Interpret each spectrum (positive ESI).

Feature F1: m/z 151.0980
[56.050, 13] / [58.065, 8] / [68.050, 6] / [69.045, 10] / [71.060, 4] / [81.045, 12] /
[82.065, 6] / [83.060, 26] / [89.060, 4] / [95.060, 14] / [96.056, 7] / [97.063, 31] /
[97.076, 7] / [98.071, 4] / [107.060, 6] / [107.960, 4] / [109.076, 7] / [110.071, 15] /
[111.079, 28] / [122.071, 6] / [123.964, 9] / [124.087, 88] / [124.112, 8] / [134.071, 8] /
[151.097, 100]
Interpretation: Composition C7H11N4+; not identified further. RT = 1.1 min.
Assigned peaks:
  m/z 151.097 precursor
  m/z 134.071 C7H8N3+
  m/z 124.087 C6H10N3+
  m/z 122.071 C6H8N3+
  m/z 110.071 C5H8N3+
  m/z 109.076 C6H9N2+
  m/z 107.060 C6H7N2+
  m/z 98.071 C4H8N3+
  m/z 97.076 C5H9N2+
  m/z 96.056 C4H6N3+
  m/z 95.060 C5H7N2+
  m/z 83.060 C4H7N2+
  m/z 82.065 C5H8N+
  m/z 81.045 C4H5N2+
  m/z 71.060 C3H7N2+
  m/z 69.045 C3H5N2+
  m/z 68.050 C4H6N+
  m/z 58.065 C3H8N+
  m/z 56.050 C3H6N+

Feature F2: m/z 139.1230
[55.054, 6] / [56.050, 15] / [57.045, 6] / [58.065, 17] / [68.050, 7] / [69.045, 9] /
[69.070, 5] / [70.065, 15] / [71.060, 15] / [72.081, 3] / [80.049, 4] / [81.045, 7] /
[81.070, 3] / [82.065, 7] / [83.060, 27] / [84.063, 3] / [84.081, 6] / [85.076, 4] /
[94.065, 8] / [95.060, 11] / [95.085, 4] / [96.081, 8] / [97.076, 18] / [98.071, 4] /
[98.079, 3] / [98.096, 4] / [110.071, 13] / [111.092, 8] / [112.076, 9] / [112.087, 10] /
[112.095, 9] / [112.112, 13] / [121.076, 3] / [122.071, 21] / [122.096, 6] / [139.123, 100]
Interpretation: Composition C8H15N2+; not identified further. RT = 1.1 min.
Assigned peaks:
  m/z 139.123 precursor
  m/z 122.096 C8H12N+
  m/z 112.112 C7H14N+
  m/z 111.092 C6H11N2+
  m/z 98.096 C6H12N+
  m/z 97.076 C5H9N2+
  m/z 96.081 C6H10N+
  m/z 95.085 C7H11+
  m/z 95.060 C5H7N2+
  m/z 94.065 C6H8N+
  m/z 85.076 C4H9N2+
  m/z 84.081 C5H10N+
  m/z 83.060 C4H7N2+
  m/z 82.065 C5H8N+
  m/z 81.070 C6H9+
  m/z 81.045 C4H5N2+
  m/z 80.049 C5H6N+
  m/z 72.081 C4H10N+
  m/z 71.060 C3H7N2+
  m/z 70.065 C4H8N+
  m/z 69.070 C5H9+
  m/z 69.045 C3H5N2+
  m/z 68.050 C4H6N+
  m/z 58.065 C3H8N+
  m/z 57.045 C2H5N2+
  m/z 56.050 C3H6N+
  m/z 55.054 C4H7+

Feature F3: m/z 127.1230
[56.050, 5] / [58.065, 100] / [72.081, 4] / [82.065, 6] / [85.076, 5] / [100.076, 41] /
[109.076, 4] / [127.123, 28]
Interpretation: Composition C7H15N2+; not identified further. RT = 1.1 min.
Assigned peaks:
  m/z 127.123 precursor
  m/z 85.076 C4H9N2+
  m/z 82.065 C5H8N+
  m/z 72.081 C4H10N+
  m/z 58.065 C3H8N+
  m/z 56.050 C3H6N+

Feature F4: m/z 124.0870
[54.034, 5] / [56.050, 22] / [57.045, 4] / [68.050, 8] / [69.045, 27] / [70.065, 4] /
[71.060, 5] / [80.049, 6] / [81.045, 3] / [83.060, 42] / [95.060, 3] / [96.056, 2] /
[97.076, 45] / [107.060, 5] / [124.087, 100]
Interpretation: Composition C6H10N3+; not identified further. RT = 1.0 min.
Assigned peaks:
  m/z 124.087 precursor
  m/z 107.060 C6H7N2+
  m/z 97.076 C5H9N2+
  m/z 96.056 C4H6N3+
  m/z 95.060 C5H7N2+
  m/z 83.060 C4H7N2+
  m/z 81.045 C4H5N2+
  m/z 80.049 C5H6N+
  m/z 71.060 C3H7N2+
  m/z 70.065 C4H8N+
  m/z 69.045 C3H5N2+
  m/z 68.050 C4H6N+
  m/z 57.045 C2H5N2+
  m/z 56.050 C3H6N+
  m/z 54.034 C3H4N+

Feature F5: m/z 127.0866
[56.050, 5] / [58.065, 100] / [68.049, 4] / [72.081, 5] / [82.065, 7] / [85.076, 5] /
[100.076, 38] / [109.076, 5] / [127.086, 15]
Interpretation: C6H11N2O+; most likely C6H10N2O as [M+H]+. No structure assigned. RT = 1.0 min.
Assigned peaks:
  m/z 127.086 precursor
  m/z 109.076 C6H9N2+
  m/z 100.076 C5H10NO+
  m/z 85.076 C4H9N2+
  m/z 82.065 C5H8N+
  m/z 72.081 C4H10N+
  m/z 68.049 C4H6N+
  m/z 58.065 C3H8N+
  m/z 56.050 C3H6N+

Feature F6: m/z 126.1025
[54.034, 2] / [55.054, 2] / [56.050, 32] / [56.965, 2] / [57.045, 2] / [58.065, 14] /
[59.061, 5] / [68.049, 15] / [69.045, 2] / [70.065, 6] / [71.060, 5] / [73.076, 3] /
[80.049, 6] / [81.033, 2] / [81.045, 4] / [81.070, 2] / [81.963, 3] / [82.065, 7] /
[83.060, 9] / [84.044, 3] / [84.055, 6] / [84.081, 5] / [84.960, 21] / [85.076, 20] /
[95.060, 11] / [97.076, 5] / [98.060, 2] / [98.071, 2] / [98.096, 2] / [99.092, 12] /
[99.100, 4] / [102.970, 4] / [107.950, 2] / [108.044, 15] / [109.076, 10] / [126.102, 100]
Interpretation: Composition C6H12N3+; not identified further. RT = 1.1 min.
Assigned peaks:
  m/z 126.102 precursor
  m/z 109.076 C6H9N2+
  m/z 99.092 C5H11N2+
  m/z 98.071 C4H8N3+
  m/z 97.076 C5H9N2+
  m/z 95.060 C5H7N2+
  m/z 85.076 C4H9N2+
  m/z 84.081 C5H10N+
  m/z 84.055 C3H6N3+
  m/z 83.060 C4H7N2+
  m/z 82.065 C5H8N+
  m/z 81.045 C4H5N2+
  m/z 80.049 C5H6N+
  m/z 73.076 C3H9N2+
  m/z 71.060 C3H7N2+
  m/z 70.065 C4H8N+
  m/z 69.045 C3H5N2+
  m/z 68.049 C4H6N+
  m/z 59.061 C2H7N2+
  m/z 58.065 C3H8N+
  m/z 57.045 C2H5N2+
  m/z 56.050 C3H6N+
  m/z 55.054 C4H7+
  m/z 54.034 C3H4N+

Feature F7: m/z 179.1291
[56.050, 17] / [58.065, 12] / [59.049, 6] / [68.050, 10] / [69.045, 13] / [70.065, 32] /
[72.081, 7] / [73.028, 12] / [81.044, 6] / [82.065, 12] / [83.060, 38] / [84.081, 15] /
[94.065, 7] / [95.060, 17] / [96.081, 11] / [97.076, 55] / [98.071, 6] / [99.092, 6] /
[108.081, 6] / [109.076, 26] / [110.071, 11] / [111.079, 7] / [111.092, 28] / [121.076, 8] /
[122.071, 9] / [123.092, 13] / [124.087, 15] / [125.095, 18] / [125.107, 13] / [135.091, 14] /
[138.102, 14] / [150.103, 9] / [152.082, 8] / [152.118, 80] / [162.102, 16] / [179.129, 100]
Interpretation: Best ion formula, uncertain: C9H15N4+. RT = 1.2 min.
Assigned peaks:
  m/z 179.129 precursor
  m/z 162.102 C9H12N3+
  m/z 152.118 C8H14N3+
  m/z 150.103 C8H12N3+
  m/z 138.102 C7H12N3+
  m/z 135.091 C8H11N2+
  m/z 125.107 C7H13N2+
  m/z 124.087 C6H10N3+
  m/z 123.092 C7H11N2+
  m/z 122.071 C6H8N3+
  m/z 121.076 C7H9N2+
  m/z 111.092 C6H11N2+
  m/z 110.071 C5H8N3+
  m/z 109.076 C6H9N2+
  m/z 108.081 C7H10N+
  m/z 99.092 C5H11N2+
  m/z 98.071 C4H8N3+
  m/z 97.076 C5H9N2+
  m/z 96.081 C6H10N+
  m/z 95.060 C5H7N2+
  m/z 94.065 C6H8N+
  m/z 84.081 C5H10N+
  m/z 83.060 C4H7N2+
  m/z 82.065 C5H8N+
  m/z 81.044 C4H5N2+
  m/z 72.081 C4H10N+
  m/z 70.065 C4H8N+
  m/z 69.045 C3H5N2+
  m/z 68.050 C4H6N+
  m/z 58.065 C3H8N+
  m/z 56.050 C3H6N+

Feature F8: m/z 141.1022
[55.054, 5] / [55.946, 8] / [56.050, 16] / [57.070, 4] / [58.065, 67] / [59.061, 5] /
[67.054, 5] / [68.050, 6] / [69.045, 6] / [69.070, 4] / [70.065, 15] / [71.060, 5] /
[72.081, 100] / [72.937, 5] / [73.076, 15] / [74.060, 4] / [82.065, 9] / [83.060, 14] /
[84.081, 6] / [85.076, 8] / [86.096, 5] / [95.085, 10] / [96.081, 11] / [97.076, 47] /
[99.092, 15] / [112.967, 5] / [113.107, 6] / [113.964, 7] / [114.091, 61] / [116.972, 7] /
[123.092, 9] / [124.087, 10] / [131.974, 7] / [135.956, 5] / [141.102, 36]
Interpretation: Composition C7H13N2O+; not identified further. RT = 1.1 min.
Assigned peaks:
  m/z 141.102 precursor
  m/z 123.092 C7H11N2+
  m/z 114.091 C6H12NO+
  m/z 113.107 C6H13N2+
  m/z 99.092 C5H11N2+
  m/z 97.076 C5H9N2+
  m/z 96.081 C6H10N+
  m/z 86.096 C5H12N+
  m/z 85.076 C4H9N2+
  m/z 84.081 C5H10N+
  m/z 83.060 C4H7N2+
  m/z 82.065 C5H8N+
  m/z 74.060 C3H8NO+
  m/z 73.076 C3H9N2+
  m/z 72.081 C4H10N+
  m/z 71.060 C3H7N2+
  m/z 70.065 C4H8N+
  m/z 69.070 C5H9+
  m/z 69.045 C3H5N2+
  m/z 68.050 C4H6N+
  m/z 67.054 C5H7+
  m/z 59.061 C2H7N2+
  m/z 58.065 C3H8N+
  m/z 57.070 C4H9+
  m/z 56.050 C3H6N+
  m/z 55.054 C4H7+

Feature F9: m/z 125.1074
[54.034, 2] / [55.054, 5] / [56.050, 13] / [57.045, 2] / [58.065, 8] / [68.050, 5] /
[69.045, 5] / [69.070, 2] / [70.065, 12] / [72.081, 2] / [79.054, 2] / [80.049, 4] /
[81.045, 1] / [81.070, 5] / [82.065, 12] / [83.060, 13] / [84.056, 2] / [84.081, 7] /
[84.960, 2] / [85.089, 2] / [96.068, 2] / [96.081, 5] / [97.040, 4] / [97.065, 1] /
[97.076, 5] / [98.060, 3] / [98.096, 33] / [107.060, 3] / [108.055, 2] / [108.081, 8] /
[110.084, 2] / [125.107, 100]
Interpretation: Composition C7H13N2+; not identified further. RT = 1.1 min.
Assigned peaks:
  m/z 125.107 precursor
  m/z 108.081 C7H10N+
  m/z 98.096 C6H12N+
  m/z 97.076 C5H9N2+
  m/z 96.081 C6H10N+
  m/z 84.081 C5H10N+
  m/z 83.060 C4H7N2+
  m/z 82.065 C5H8N+
  m/z 81.070 C6H9+
  m/z 81.045 C4H5N2+
  m/z 80.049 C5H6N+
  m/z 79.054 C6H7+
  m/z 72.081 C4H10N+
  m/z 70.065 C4H8N+
  m/z 69.070 C5H9+
  m/z 69.045 C3H5N2+
  m/z 68.050 C4H6N+
  m/z 58.065 C3H8N+
  m/z 57.045 C2H5N2+
  m/z 56.050 C3H6N+
  m/z 55.054 C4H7+
  m/z 54.034 C3H4N+

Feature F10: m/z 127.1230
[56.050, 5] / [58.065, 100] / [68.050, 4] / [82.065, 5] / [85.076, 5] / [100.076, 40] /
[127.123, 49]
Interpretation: Composition C7H15N2+; not identified further. RT = 1.1 min.
Assigned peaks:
  m/z 127.123 precursor
  m/z 85.076 C4H9N2+
  m/z 82.065 C5H8N+
  m/z 68.050 C4H6N+
  m/z 58.065 C3H8N+
  m/z 56.050 C3H6N+

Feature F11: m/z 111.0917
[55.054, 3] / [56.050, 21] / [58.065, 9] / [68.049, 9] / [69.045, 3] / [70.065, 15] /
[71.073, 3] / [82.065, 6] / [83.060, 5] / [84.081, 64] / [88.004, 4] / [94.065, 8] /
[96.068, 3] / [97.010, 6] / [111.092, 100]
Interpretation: Composition C6H11N2+; not identified further. RT = 1.1 min.
Assigned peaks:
  m/z 111.092 precursor
  m/z 94.065 C6H8N+
  m/z 84.081 C5H10N+
  m/z 83.060 C4H7N2+
  m/z 82.065 C5H8N+
  m/z 70.065 C4H8N+
  m/z 69.045 C3H5N2+
  m/z 68.049 C4H6N+
  m/z 58.065 C3H8N+
  m/z 56.050 C3H6N+
  m/z 55.054 C4H7+

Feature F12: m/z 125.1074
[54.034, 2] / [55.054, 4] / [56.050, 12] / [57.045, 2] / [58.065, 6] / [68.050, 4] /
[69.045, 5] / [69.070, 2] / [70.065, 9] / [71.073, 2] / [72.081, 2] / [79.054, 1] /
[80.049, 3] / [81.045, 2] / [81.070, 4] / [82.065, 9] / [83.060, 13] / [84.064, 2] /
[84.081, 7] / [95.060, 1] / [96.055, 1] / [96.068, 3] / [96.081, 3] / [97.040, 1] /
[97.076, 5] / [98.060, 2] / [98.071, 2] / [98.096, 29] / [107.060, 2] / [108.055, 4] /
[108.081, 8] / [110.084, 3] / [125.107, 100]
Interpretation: Composition C7H13N2+; not identified further. Possibly formed in the source. RT = 1.1 min.
Assigned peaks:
  m/z 125.107 precursor
  m/z 108.081 C7H10N+
  m/z 98.096 C6H12N+
  m/z 97.076 C5H9N2+
  m/z 96.081 C6H10N+
  m/z 95.060 C5H7N2+
  m/z 84.081 C5H10N+
  m/z 83.060 C4H7N2+
  m/z 82.065 C5H8N+
  m/z 81.070 C6H9+
  m/z 81.045 C4H5N2+
  m/z 80.049 C5H6N+
  m/z 79.054 C6H7+
  m/z 72.081 C4H10N+
  m/z 70.065 C4H8N+
  m/z 69.070 C5H9+
  m/z 69.045 C3H5N2+
  m/z 68.050 C4H6N+
  m/z 58.065 C3H8N+
  m/z 57.045 C2H5N2+
  m/z 56.050 C3H6N+
  m/z 55.054 C4H7+
  m/z 54.034 C3H4N+

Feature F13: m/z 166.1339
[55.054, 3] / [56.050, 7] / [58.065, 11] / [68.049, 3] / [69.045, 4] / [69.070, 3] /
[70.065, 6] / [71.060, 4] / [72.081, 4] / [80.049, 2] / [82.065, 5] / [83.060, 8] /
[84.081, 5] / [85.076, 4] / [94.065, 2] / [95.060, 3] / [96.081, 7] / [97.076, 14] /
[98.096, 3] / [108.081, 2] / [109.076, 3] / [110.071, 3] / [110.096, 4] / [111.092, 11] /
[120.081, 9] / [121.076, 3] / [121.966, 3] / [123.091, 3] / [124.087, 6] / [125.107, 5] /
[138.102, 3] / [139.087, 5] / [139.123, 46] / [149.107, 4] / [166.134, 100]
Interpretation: Composition C9H16N3+; not identified further. Possibly formed in the source. RT = 1.1 min.
Assigned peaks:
  m/z 166.134 precursor
  m/z 149.107 C9H13N2+
  m/z 139.123 C8H15N2+
  m/z 138.102 C7H12N3+
  m/z 125.107 C7H13N2+
  m/z 124.087 C6H10N3+
  m/z 123.091 C7H11N2+
  m/z 121.076 C7H9N2+
  m/z 120.081 C8H10N+
  m/z 111.092 C6H11N2+
  m/z 110.096 C7H12N+
  m/z 110.071 C5H8N3+
  m/z 109.076 C6H9N2+
  m/z 108.081 C7H10N+
  m/z 98.096 C6H12N+
  m/z 97.076 C5H9N2+
  m/z 96.081 C6H10N+
  m/z 95.060 C5H7N2+
  m/z 94.065 C6H8N+
  m/z 85.076 C4H9N2+
  m/z 84.081 C5H10N+
  m/z 83.060 C4H7N2+
  m/z 82.065 C5H8N+
  m/z 80.049 C5H6N+
  m/z 72.081 C4H10N+
  m/z 71.060 C3H7N2+
  m/z 70.065 C4H8N+
  m/z 69.070 C5H9+
  m/z 69.045 C3H5N2+
  m/z 68.049 C4H6N+
  m/z 58.065 C3H8N+
  m/z 56.050 C3H6N+
  m/z 55.054 C4H7+

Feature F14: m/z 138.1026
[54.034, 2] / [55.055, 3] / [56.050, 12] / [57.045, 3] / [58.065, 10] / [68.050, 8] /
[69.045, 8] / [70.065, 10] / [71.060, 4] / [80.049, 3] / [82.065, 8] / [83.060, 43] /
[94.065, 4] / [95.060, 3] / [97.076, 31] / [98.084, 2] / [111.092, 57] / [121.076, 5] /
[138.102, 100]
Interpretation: Composition C7H12N3+; not identified further. RT = 1.1 min.
Assigned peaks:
  m/z 138.102 precursor
  m/z 121.076 C7H9N2+
  m/z 111.092 C6H11N2+
  m/z 97.076 C5H9N2+
  m/z 95.060 C5H7N2+
  m/z 94.065 C6H8N+
  m/z 83.060 C4H7N2+
  m/z 82.065 C5H8N+
  m/z 80.049 C5H6N+
  m/z 71.060 C3H7N2+
  m/z 70.065 C4H8N+
  m/z 69.045 C3H5N2+
  m/z 68.050 C4H6N+
  m/z 58.065 C3H8N+
  m/z 57.045 C2H5N2+
  m/z 56.050 C3H6N+
  m/z 55.055 C4H7+
  m/z 54.034 C3H4N+

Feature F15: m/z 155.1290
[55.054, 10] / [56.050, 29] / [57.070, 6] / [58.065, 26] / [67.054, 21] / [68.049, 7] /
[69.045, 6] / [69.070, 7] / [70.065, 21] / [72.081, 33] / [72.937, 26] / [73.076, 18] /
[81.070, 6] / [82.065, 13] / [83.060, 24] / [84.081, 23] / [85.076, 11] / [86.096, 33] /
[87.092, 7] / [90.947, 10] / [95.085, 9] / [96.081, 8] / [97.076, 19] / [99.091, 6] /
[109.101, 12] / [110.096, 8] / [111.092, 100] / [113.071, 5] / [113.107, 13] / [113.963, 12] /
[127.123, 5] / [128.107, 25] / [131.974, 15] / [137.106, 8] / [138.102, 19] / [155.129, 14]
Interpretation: Composition C7H15N4+; not identified further. RT = 1.1 min.
Assigned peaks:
  m/z 155.129 precursor
  m/z 138.102 C7H12N3+
  m/z 113.107 C6H13N2+
  m/z 111.092 C6H11N2+
  m/z 99.091 C5H11N2+
  m/z 97.076 C5H9N2+
  m/z 96.081 C6H10N+
  m/z 87.092 C4H11N2+
  m/z 86.096 C5H12N+
  m/z 85.076 C4H9N2+
  m/z 84.081 C5H10N+
  m/z 83.060 C4H7N2+
  m/z 82.065 C5H8N+
  m/z 73.076 C3H9N2+
  m/z 72.081 C4H10N+
  m/z 70.065 C4H8N+
  m/z 69.070 C5H9+
  m/z 69.045 C3H5N2+
  m/z 68.049 C4H6N+
  m/z 67.054 C5H7+
  m/z 58.065 C3H8N+
  m/z 57.070 C4H9+
  m/z 56.050 C3H6N+
  m/z 55.054 C4H7+

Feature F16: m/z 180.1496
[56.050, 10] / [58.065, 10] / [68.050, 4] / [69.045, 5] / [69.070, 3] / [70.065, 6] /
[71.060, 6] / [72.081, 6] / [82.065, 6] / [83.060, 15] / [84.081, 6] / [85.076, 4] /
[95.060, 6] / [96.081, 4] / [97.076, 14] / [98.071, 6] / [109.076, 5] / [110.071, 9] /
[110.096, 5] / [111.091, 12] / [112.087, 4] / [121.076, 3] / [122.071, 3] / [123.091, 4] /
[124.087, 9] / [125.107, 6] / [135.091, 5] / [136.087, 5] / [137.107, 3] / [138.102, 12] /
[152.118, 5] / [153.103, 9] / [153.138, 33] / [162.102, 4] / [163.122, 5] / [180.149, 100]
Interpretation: Best ion formula, uncertain: C10H18N3+. RT = 1.1 min.
Assigned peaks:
  m/z 180.149 precursor
  m/z 163.122 C10H15N2+
  m/z 153.138 C9H17N2+
  m/z 152.118 C8H14N3+
  m/z 138.102 C7H12N3+
  m/z 137.107 C8H13N2+
  m/z 136.087 C7H10N3+
  m/z 135.091 C8H11N2+
  m/z 125.107 C7H13N2+
  m/z 124.087 C6H10N3+
  m/z 123.091 C7H11N2+
  m/z 122.071 C6H8N3+
  m/z 121.076 C7H9N2+
  m/z 112.087 C5H10N3+
  m/z 111.091 C6H11N2+
  m/z 110.096 C7H12N+
  m/z 110.071 C5H8N3+
  m/z 109.076 C6H9N2+
  m/z 98.071 C4H8N3+
  m/z 97.076 C5H9N2+
  m/z 96.081 C6H10N+
  m/z 95.060 C5H7N2+
  m/z 85.076 C4H9N2+
  m/z 84.081 C5H10N+
  m/z 83.060 C4H7N2+
  m/z 82.065 C5H8N+
  m/z 72.081 C4H10N+
  m/z 71.060 C3H7N2+
  m/z 70.065 C4H8N+
  m/z 69.070 C5H9+
  m/z 69.045 C3H5N2+
  m/z 68.050 C4H6N+
  m/z 58.065 C3H8N+
  m/z 56.050 C3H6N+

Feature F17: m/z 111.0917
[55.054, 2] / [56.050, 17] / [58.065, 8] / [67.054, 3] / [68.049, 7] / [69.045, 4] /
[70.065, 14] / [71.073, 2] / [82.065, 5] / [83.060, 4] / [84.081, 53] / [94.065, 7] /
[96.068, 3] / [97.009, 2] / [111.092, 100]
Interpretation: Composition C6H11N2+; not identified further. RT = 1.0 min.
Assigned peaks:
  m/z 111.092 precursor
  m/z 94.065 C6H8N+
  m/z 84.081 C5H10N+
  m/z 83.060 C4H7N2+
  m/z 82.065 C5H8N+
  m/z 70.065 C4H8N+
  m/z 69.045 C3H5N2+
  m/z 68.049 C4H6N+
  m/z 67.054 C5H7+
  m/z 58.065 C3H8N+
  m/z 56.050 C3H6N+
  m/z 55.054 C4H7+

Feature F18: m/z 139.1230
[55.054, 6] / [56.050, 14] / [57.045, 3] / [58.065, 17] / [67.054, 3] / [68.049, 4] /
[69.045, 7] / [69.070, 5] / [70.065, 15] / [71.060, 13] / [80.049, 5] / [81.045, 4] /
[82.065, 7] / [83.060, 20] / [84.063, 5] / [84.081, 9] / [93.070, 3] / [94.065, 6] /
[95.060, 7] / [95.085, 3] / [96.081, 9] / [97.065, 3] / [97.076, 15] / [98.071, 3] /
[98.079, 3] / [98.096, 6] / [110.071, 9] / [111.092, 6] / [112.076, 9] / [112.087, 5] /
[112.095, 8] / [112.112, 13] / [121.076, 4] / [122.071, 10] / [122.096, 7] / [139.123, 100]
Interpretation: Composition C8H15N2+; not identified further. RT = 1.1 min.
Assigned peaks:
  m/z 139.123 precursor
  m/z 122.096 C8H12N+
  m/z 112.112 C7H14N+
  m/z 111.092 C6H11N2+
  m/z 98.096 C6H12N+
  m/z 97.076 C5H9N2+
  m/z 96.081 C6H10N+
  m/z 95.085 C7H11+
  m/z 95.060 C5H7N2+
  m/z 94.065 C6H8N+
  m/z 93.070 C7H9+
  m/z 84.081 C5H10N+
  m/z 83.060 C4H7N2+
  m/z 82.065 C5H8N+
  m/z 81.045 C4H5N2+
  m/z 80.049 C5H6N+
  m/z 71.060 C3H7N2+
  m/z 70.065 C4H8N+
  m/z 69.070 C5H9+
  m/z 69.045 C3H5N2+
  m/z 68.049 C4H6N+
  m/z 67.054 C5H7+
  m/z 58.065 C3H8N+
  m/z 57.045 C2H5N2+
  m/z 56.050 C3H6N+
  m/z 55.054 C4H7+

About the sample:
Acquired on: Q Exactive
Run type: blank
Title: BAAT knockout mouse metabolome
Keywords: Mouse, bile acid, BAAT
